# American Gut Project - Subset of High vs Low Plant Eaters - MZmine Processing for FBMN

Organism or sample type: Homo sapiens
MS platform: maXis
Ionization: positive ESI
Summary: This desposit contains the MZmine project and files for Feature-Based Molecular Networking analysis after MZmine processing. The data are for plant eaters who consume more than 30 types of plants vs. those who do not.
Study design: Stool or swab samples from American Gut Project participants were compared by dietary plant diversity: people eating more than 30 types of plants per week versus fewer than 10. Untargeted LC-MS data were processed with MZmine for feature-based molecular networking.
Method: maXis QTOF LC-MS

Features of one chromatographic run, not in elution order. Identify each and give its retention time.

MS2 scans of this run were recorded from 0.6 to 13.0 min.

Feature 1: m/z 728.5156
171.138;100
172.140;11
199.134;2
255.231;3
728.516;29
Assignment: C36H74NO13+; most likely C36H70O13 as [M+NH4]+. No structure assigned. Elutes at 6.2 min.
Peaks:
728.516: precursor
171.138: C10H19O2+
Ranked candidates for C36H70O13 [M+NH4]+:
CCCCCCCC(=O)OCCOCCOCCOCCOCCOCCOCCOCCOCCOCCOC(=O)CCCCCCC 45%
CCCCCCCC(=O)OCCOCCOCCOCCOCCOCCOCCOCCOCCOCCOC(=O)C(CC)CCCC 15%
CCCCC(CC)C(=O)OCCOCCOCCOCCOCCOCCOCCOCCOCCOCCOC(=O)C(CC)CCCC 4%
something else 36%

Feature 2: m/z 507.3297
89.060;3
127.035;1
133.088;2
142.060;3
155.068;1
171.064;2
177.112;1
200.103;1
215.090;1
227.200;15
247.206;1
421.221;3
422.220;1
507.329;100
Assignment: C27H48NaO7+; most likely C27H48O7 as [M+Na]+. No structure assigned. Class: Benzene and substituted derivatives. Elutes at 5.4 min.
Peaks:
507.329: precursor
227.200: C14H27O2+
215.090: C10H15O5+
171.064: C8H11O4+
155.068: C6H12NaO3+
Ranked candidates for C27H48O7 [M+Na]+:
CCCCCCC(C)(C)c1ccc(OCCOCCOCCOCCOCCOCCO)cc1 49%
CCC(C)CCC(CC)c1ccc(OCCOCCOCCOCCOCCOCCO)cc1 4%
CCC(C)(C)CC(C)(C)c1ccc(OCCOCCOCCOCCOCCOCCO)cc1 (in silico) 3%
something else 44%

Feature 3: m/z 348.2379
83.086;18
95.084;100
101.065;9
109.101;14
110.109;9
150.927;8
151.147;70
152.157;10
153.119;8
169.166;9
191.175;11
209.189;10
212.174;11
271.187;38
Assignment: Composition C17H34NO6+; not identified further. Elutes at 4.4 min.
Peaks:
209.189: C14H25O+
151.147: C11H19+
109.101: C8H13+
95.084: C7H11+

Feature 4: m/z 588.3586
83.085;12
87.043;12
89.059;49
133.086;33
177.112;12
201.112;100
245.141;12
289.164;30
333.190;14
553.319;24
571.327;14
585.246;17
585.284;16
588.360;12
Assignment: C26H54NO13+; most likely C26H50O13 as [M+NH4]+. No structure assigned. Elutes at 2.9 min.
Peaks:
588.360: precursor
553.319: C26H49O12+
201.112: C10H17O4+
177.112: C8H17O4+
133.086: C6H13O3+
89.059: C4H9O2+
87.043: C4H7O2+
83.085: C6H11+
Ranked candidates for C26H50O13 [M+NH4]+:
O=C(CCCCCCC(=O)OCCOCCOCCOCCOCCO)OCCOCCOCCOCCO (in silico) 19%
something else 81%

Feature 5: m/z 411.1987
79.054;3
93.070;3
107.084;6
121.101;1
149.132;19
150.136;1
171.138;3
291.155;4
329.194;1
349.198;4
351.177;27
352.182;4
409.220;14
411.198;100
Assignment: C19H32NaO8+; most likely C19H32O8 as [M+Na]+. No structure assigned. Class: Carboxylic acids and derivatives. Elutes at 4.1 min.
Peaks:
411.198: precursor
351.177: C17H28NaO6+
349.198: C18H30NaO5+
291.155: C15H24NaO4+
171.138: C10H19O2+
149.132: C11H17+
121.101: C9H13+
107.084: C8H11+
93.070: C7H9+
79.054: C6H7+

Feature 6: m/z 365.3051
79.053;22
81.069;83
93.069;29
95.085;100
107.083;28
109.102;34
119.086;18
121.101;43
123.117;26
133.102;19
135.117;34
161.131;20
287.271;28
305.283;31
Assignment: Composition C23H41O3+; not identified further. Elutes at 6.4 min.
Peaks:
305.283: C21H37O+
287.271: C21H35+
161.131: C12H17+
135.117: C10H15+
123.117: C9H15+
121.101: C9H13+
119.086: C9H11+
95.085: C7H11+
93.069: C7H9+
81.069: C6H9+
79.053: C6H7+

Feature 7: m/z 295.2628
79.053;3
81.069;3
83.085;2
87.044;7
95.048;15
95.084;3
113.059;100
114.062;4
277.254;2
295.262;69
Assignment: Composition C19H35O2+; not identified further. Another ion of the same compound would help confirm this. Elutes at 5.9 min.
Peaks:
295.262: precursor
113.059: C6H9O2+
95.048: C6H7O+
87.044: C4H7O2+

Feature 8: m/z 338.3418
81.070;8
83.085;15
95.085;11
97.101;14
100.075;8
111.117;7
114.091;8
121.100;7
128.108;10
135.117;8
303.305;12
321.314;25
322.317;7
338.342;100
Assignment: C22H44NO+; most likely C22H43NO as [M+H]+. No structure assigned. Class: Fatty Acyls. Elutes at 7.8 min.
Peaks:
338.342: precursor
321.314: C22H41O+
135.117: C10H15+
121.100: C9H13+
114.091: C6H12NO+
111.117: C8H15+
100.075: C5H10NO+
97.101: C7H13+
95.085: C7H11+
83.085: C6H11+
81.070: C6H9+

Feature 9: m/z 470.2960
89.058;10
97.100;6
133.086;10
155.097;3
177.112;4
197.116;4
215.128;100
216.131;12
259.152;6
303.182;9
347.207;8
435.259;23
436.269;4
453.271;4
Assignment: C21H44NO10+; most likely C21H40O10 as [M+NH4]+. No structure assigned. Elutes at 3.0 min.
Peaks:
215.128: C11H19O4+
197.116: C11H17O3+
177.112: C8H17O4+
133.086: C6H13O3+
Ranked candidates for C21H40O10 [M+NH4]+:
O=C(O)CCCCCCCC(=O)OCCOCCOCCOCCOCCOCCO (in silico) 17%
something else 83%

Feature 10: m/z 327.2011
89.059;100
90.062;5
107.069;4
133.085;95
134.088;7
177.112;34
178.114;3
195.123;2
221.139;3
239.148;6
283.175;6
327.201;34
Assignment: Composition C14H31O8+; not identified further. Class: Organooxygen compounds. Possibly formed in the source. Elutes at 2.4 min.
Peaks:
327.201: precursor
283.175: C12H27O7+
239.148: C10H23O6+
177.112: C8H17O4+
133.085: C6H13O3+
107.069: C4H11O3+
89.059: C4H9O2+

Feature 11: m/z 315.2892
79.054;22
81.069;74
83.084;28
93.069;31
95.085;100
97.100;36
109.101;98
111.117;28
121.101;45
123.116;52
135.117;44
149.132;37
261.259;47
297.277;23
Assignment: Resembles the [M+H]+ spectrum of Lactobacillic acid (CCCCCCC1CC1CCCCCCCCCC(=O)O, m/z 297.2788); the precursor differs by +H2O. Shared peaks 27, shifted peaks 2. Ion formula C19H39O3+. Likely change: water added: a hydrated form, or a less dehydrated ion of the same compound. Treat the relationship as a lead only. Elutes at 5.6 min.
Peaks:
297.277: C19H37O2+
149.132: C11H17+
135.117: C10H15+
123.116: C9H15+
121.101: C9H13+
111.117: C8H15+
109.101: C8H13+
97.100: C7H13+
95.085: C7H11+
93.069: C7H9+
81.069: C6H9+
79.054: C6H7+

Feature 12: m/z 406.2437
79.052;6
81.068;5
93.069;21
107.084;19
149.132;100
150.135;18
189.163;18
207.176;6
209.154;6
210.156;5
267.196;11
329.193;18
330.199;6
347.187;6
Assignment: C19H36NO8+; most likely C19H32O8 as [M+NH4]+. No structure assigned. Class: Carboxylic acids and derivatives. Another ion of the same compound would help confirm this. Elutes at 4.1 min.
Peaks:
209.154: C13H21O2+
189.163: C14H21+
149.132: C11H17+
107.084: C8H11+
93.069: C7H9+

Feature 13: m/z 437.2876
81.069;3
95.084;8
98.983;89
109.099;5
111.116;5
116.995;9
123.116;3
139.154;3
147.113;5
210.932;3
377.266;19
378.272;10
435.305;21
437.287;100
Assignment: C23H42NaO6+; most likely C23H42O6 as [M+Na]+. No structure assigned. Elutes at 6.6 min.
Peaks:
437.287: precursor
377.266: C21H38NaO4+
111.116: C8H15+
Ranked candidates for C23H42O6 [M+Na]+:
CCCCCCCCCCCCCCC(OC(C)=O)C(COC(C)=O)OC(C)=O (in silico) 7%
methyl 9,10-diacetyloxyoctadecanoate, CCCCCCCCC(OC(C)=O)C(CCCCCCCC(=O)OC)OC(C)=O 5%
CCCCCCCCCCCCCC(CC(COC(C)=O)OC(C)=O)OC(C)=O (in silico) 3%
something else 85%

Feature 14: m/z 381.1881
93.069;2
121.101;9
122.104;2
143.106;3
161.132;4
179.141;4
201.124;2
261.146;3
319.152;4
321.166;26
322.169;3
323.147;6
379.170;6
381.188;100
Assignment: C18H30NaO7+; most likely C18H30O7 as [M+Na]+. No structure assigned. Elutes at 3.6 min.
Peaks:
381.188: precursor
321.166: C16H26NaO5+
201.124: C12H18NaO+
161.132: C12H17+
143.106: C8H15O2+
121.101: C9H13+
93.069: C7H9+
Ranked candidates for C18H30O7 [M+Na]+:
2-[6-(2,4-diacetyloxybutyl)-3-methyloxan-2-yl]ethyl acetate, CC(=O)OCCC(CC1CCC(C)C(CCOC(C)=O)O1)OC(C)=O 16%
something else 84%

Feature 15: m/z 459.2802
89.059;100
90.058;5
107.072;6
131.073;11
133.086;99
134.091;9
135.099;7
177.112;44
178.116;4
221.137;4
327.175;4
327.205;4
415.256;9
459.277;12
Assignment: Composition C20H43O11+; not identified further. Class: Organooxygen compounds. Possibly formed in the source. Elutes at 0.7 min.
Peaks:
459.277: precursor
221.137: C10H21O5+
177.112: C8H17O4+
133.086: C6H13O3+
89.059: C4H9O2+

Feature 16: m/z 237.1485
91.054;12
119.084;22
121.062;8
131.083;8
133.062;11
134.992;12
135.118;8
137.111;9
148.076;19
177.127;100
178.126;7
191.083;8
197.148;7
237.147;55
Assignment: Composition C14H21O3+; not identified further. Elutes at 3.5 min.
Peaks:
237.147: precursor
177.127: C12H17O+
119.084: C9H11+
91.054: C7H7+

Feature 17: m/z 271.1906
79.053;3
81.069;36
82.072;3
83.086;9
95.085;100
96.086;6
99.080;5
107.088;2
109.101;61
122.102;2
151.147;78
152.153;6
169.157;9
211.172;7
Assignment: C15H27O4+; most likely C15H26O4 as [M+H]+. No structure assigned. Elutes at 4.4 min.
Peaks:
151.147: C11H19+
109.101: C8H13+
99.080: C6H11O+
95.085: C7H11+
83.086: C6H11+
81.069: C6H9+
Ranked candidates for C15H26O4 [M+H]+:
[(Z)-2-acetyloxyundec-5-enyl] acetate, CCCCCC=CCCC(COC(C)=O)OC(C)=O 8%
CC(=O)OCCC1C(C)(C)CCCC1(C)OC(C)=O 4%
CCCCCC=CCC(CCOC(C)=O)OC(C)=O (in silico) 3%
something else 85%

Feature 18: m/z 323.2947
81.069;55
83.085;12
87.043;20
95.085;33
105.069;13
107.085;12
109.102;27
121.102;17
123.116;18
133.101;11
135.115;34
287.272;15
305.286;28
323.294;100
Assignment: Composition C21H39O2+; not identified further. Elutes at 5.7 min.
Peaks:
323.294: precursor
287.272: C21H35+
135.115: C10H15+
133.101: C10H13+
123.116: C9H15+
109.102: C8H13+
107.085: C8H11+
105.069: C8H9+
95.085: C7H11+
87.043: C4H7O2+
83.085: C6H11+
81.069: C6H9+
